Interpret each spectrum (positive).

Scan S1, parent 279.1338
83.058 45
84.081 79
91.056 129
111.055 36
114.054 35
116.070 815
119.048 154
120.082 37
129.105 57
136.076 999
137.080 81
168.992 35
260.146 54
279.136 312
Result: Formula C14H18N2O4, ion [M+H]+. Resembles tyrosyl-proline (NC(Cc1ccc(O)cc1)C(=O)N1CCCC1C(=O)O) but not peak for peak; possibly an isomer. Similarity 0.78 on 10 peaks. Elutes at 0.7 min.
Assigned peaks: 279.136 C14H19N2O4+ (precursor); 136.076 C8H10NO+; 120.082 C8H10N+; 119.048 C8H7O+; 116.070 C5H10NO2+; 114.054 C5H8NO2+; 91.056 C7H7+; 84.081 C5H10N+

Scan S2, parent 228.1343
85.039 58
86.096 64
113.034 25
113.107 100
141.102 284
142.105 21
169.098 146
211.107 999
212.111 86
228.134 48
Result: C10H18N3O3+; most likely C10H17N3O3 as [M+H]+. No structure assigned. Elutes at 0.7 min.
Structure candidates for C10H17N3O3 [M+H]+, most likely first: Cordycedipeptide A, CCC(C)C1NC(=O)C(CC(N)=O)NC1=O, p=0.39; CC(C)CC1NC(=O)C(CC(N)=O)NC1=O, p=0.20; not listed, p=0.41
Assigned peaks: 228.134 C10H18N3O3+ (precursor); 211.107 C10H15N2O3+ loss of NH3; 169.098 C8H13N2O2+ loss of C2H5NO; 141.102 C7H13N2O+ loss of C3H5NO2; 113.107 C6H13N2+; 86.096 C5H12N+; 85.039 C3H5N2O+

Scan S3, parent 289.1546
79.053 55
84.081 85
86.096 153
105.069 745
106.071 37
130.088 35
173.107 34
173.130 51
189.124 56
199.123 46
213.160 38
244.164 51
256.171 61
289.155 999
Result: Tentative composition C16H21N2O3+. Elutes at 0.7 min.
Assigned peaks: 289.155 C16H21N2O3+ (precursor); 199.123 C13H15N2+ loss of C3H6O3; 189.124 C8H17N2O3+; 173.130 C13H17+; 173.107 C11H13N2+; 105.069 C8H9+; 86.096 C5H12N+; 84.081 C5H10N+; 79.053 C6H7+

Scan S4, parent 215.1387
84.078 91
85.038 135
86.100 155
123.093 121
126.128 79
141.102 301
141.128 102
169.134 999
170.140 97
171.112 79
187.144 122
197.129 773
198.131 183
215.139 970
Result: The ion is C10H19N2O3+. Elutes at 0.8 min.
Assigned peaks: 215.139 C10H19N2O3+ (precursor); 197.129 C10H17N2O2+ loss of H2O; 187.144 C9H19N2O2+ loss of CO; 171.112 C8H15N2O2+ loss of C2H4O; 169.134 C9H17N2O+ loss of CH2O2; 141.128 C9H17O+ loss of CH2N2O2; 141.102 C7H13N2O+ loss of C3H6O2; 126.128 C8H16N+ loss of C2H3NO3; 123.093 C7H11N2+ loss of C3H8O3; 85.038 C3H5N2O+

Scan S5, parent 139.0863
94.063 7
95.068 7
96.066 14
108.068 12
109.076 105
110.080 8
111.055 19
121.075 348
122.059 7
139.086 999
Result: C7H11N2O+; most likely C7H10N2O as [M+H]+. No structure assigned. Elutes at 0.8 min.
Structure candidates for C7H10N2O [M+H]+, most likely first: 2-(3-methylpyrazin-2-yl)ethanol, Cc1nccnc1CCO, p=0.23; 2-(6-methylpyrazin-2-yl)ethanol, Cc1cncc(CCO)n1, p=0.21; 2-(5-methylpyrazin-2-yl)ethanol, Cc1cnc(CCO)cn1, p=0.05; 3-(2-methyl-1H-imidazol-5-yl)prop-2-en-1-ol, Cc1ncc(C=CCO)[nH]1, p=0.03; not listed, p=0.48
Assigned peaks: 139.086 C7H11N2O+ (precursor); 121.075 C7H9N2+ loss of H2O; 111.055 C5H7N2O+ loss of C2H4; 109.076 C6H9N2+ loss of CH2O

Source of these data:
Study organism: Escherichia coli
Acquired on: maXis 4G
Medium: tryptic soy broth
Extract: solid-phase extraction, methanol eluate
Material: culture supernatant
Project: AMG Bloom Attack
